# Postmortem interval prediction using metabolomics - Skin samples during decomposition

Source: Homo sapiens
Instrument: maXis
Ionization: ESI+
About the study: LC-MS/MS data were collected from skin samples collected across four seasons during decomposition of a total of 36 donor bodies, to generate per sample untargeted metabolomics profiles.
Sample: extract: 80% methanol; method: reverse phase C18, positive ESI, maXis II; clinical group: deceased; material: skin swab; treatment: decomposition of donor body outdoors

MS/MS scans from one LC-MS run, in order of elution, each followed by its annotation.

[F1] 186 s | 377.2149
+++ [30-100%] | 189.1112 [C9H17O4+]
++ [10-30%] | 171.1006 [C9H15O3+]; 190.1139
+ [0-10%] | 97.0996; 125.0949 [C8H13O+]; 191.1184
What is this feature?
Ion formula C18H33O8+; adduct and structure open. Class: Fatty Acyls. Estimated probability 1.00.

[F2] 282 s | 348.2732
+++ [30-100%] | 198.1838 [C12H24NO+]
++ [10-30%] | 165.0556; 348.2705 [precursor]
+ [0-10%] | 149.0599 [C9H9O2+]; 166.0583; 181.0433; 194.1390 [C8H20NO4+]; 199.1903
What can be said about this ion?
C18H38NO5+; most likely C18H37NO5 as [M+H]+. No structure assigned. Estimated probability 0.98.
Candidates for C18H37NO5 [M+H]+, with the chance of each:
- CCCCCCCCCC(=O)NCCOCCOCCOCCO (in silico) (0.23)
- none of these (0.77)

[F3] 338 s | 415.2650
+++ [30-100%] | 199.1690 [C12H23O2+]; 415.2641 [precursor]
+ [0-10%] | 83.0504 [C5H7O+]; 89.0623; 125.1305; 133.0494 [C5H9O4+]; 133.0724; 133.0884; 152.0612; 155.1434 [C10H19O+]; 177.1016; 183.1025 [C10H15O3+]; 219.0337; 219.0812; 221.1347; 225.0433; 226.0627; 233.0509; 234.0951; 251.0805; 260.1410; 277.0975; 281.0655; 283.1741 [C12H27O7+]; 293.1681; 327.1967; 329.1675; 379.2295
Identity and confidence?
C20H40NaO7+; most likely C20H40O7 as [M+Na]+. No structure assigned. Class: Fatty Acyls. This ion alone may not settle the call. Estimated probability 0.90.

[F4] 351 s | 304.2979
+++ [30-100%] | 304.2970 [precursor]
++ [10-30%] | 91.0551 [C7H7+]; 212.2360 [C14H30N+ loss of C7H8]
+ [0-10%] | 114.0991; 149.0593; 153.1039; 160.9734; 163.0321; 163.0778; 164.0755; 165.0544; 169.0478; 169.0835; 170.0611; 196.9820; 199.1693; 201.1670; 203.0990; 213.2218; 235.0835; 247.1339; 261.9565; 269.2217; 287.2124; 302.2861
Identity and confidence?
Ion formula C21H38N+; adduct and structure open. Class: Benzene and substituted derivatives. Estimated probability 0.93.

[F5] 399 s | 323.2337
+++ [30-100%] | 98.9856 [H4O4P+]
++ [10-30%] | 98.9508; 211.1137; 265.2512; 323.2368 [precursor]
+ [0-10%] | 111.0900; 162.0018; 177.1622 [C13H21+]; 207.1913; 209.0990; 211.0620; 213.1802; 217.0578; 242.1855; 307.2309; 307.2613; 313.1289; 321.1954
Identity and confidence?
Ion formula C16H36O4P+; adduct and structure open. Class: Organic phosphoric acids and derivatives. Estimated probability 0.95.
Candidates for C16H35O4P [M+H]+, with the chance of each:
- Bis(2-ethylhexyl) phosphate, CCCCC(CC)COP(=O)(O)OCC(CC)CCCC (0.21)
- dioctyl hydrogen phosphate, CCCCCCCCOP(=O)(O)OCCCCCCCC (0.05)
- none of these (0.74)

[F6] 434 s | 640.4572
+++ [30-100%] | 171.1378 [C10H19O2+]; 640.4643 [precursor]
+ [0-10%] | 172.1408; 215.1676; 255.2271; 269.2464 [C17H33O2+]; 325.1685; 325.1991; 337.1015
Which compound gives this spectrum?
C32H66NO11+; most likely C32H62O11 as [M+NH4]+. No structure assigned. Class: Fatty Acyls. Estimated probability 0.94.
Candidates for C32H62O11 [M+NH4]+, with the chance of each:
- CCCCCCCC(=O)OCCOCCOCCOCCOCCOCCOCCOCCOC(=O)CCCCCCC (0.49)
- CCCCCCCC(=O)OCCOCCOCCOCCOCCOCCOCCOCCOC(=O)C(CC)CCCC (0.05)
- none of these (0.46)

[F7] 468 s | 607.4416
+++ [30-100%] | 171.1377 [C10H19O2+]; 199.1691 [C12H23O2+]
++ [10-30%] | 172.1376; 200.1745
+ [0-10%] | 201.1804; 259.1914; 309.2769; 607.4407 [precursor]
Which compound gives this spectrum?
Ion formula C32H63O10+; adduct and structure open. Class: Fatty Acyls. Estimated probability 0.91.

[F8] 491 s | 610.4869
+++ [30-100%] | 311.2931 [C20H39O2+]
++ [10-30%] | 133.0928; 312.2894 [C19H38NO2+]; 549.4312 [C30H61O8+ loss of C2H7NO]; 594.4714; 610.4890 [precursor]
+ [0-10%] | 109.0974; 155.1855; 177.1102; 209.1108; 223.0546; 227.2013 [C14H27O2+]; 234.0811; 283.2480; 312.1778; 312.3414; 342.3426; 394.2660; 400.3234; 443.3208; 456.3550; 461.7719; 502.3898; 505.4212; 550.4720; 593.4312; 593.4793; 607.5261
Best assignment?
Ion formula C32H68NO9+; adduct and structure open. This ion alone may not settle the call. Estimated probability 0.93.

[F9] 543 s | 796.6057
+++ [30-100%] | 171.1386 [C10H19O2+]; 227.1995 [C14H27O2+]; 283.2608 [C18H35O2+]
++ [10-30%] | 228.2051; 255.2307 [C16H31O2+]; 284.2648; 735.5533; 796.6039
+ [0-10%] | 172.1398; 199.1674 [C12H23O2+]; 227.1486; 256.2350; 736.5627 [C39H78NO11+ loss of C3H8O]; 753.5770
What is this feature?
C42H86NO12+; most likely C42H82O12 as [M+NH4]+. No structure assigned. Estimated probability 0.92.
Candidates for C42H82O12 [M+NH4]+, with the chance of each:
- CCCCCCCCCCCCCCCC(=O)OCCOCCOCCOCCOCCOCCOCCOCCOCCOC(=O)CCCCCCC (0.30)
- CCCCCCCCCCCC(=O)OCCOCCOCCOCCOCCOCCOCCOCCOCCOC(=O)CCCCCCCCCCC (0.26)
- CCCCCCCCCCCCCCCC(=O)OCCOCCOCCOCCOCCOCCOCCOCCOCCOC(=O)C(CC)CCCC (0.04)
- none of these (0.40)

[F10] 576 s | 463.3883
+++ [30-100%] | 98.9852 [H4O4P+]
++ [10-30%] | 211.1079 [C8H20O4P+]; 351.2614; 463.3871 [precursor]
+ [0-10%] | 116.9982; 239.1427; 323.2326 [C16H36O4P+]; 352.2774
Identity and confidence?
C26H56O4P+; most likely C26H55O4P as [M+H]+. No structure assigned. Class: Organic phosphoric acids and derivatives. Estimated probability 0.96.
Candidates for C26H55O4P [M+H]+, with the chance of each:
- decyl dioctyl phosphate, CCCCCCCCCCOP(=O)(OCCCCCCCC)OCCCCCCCC (0.46)
- decyl bis(6-methylheptyl) phosphate, CCCCCCCCCCOP(=O)(OCCCCCC(C)C)OCCCCCC(C)C (0.08)
- bis(2-ethylhexyl) 8-methylnonyl phosphate, CCCCC(CC)COP(=O)(OCCCCCCCC(C)C)OCC(CC)CCCC (0.03)
- CCCCCCCCCCOP(=O)(OCC(CC)CCCC)OCC(CC)CCCC (in silico) (0.03)
- none of these (0.40)
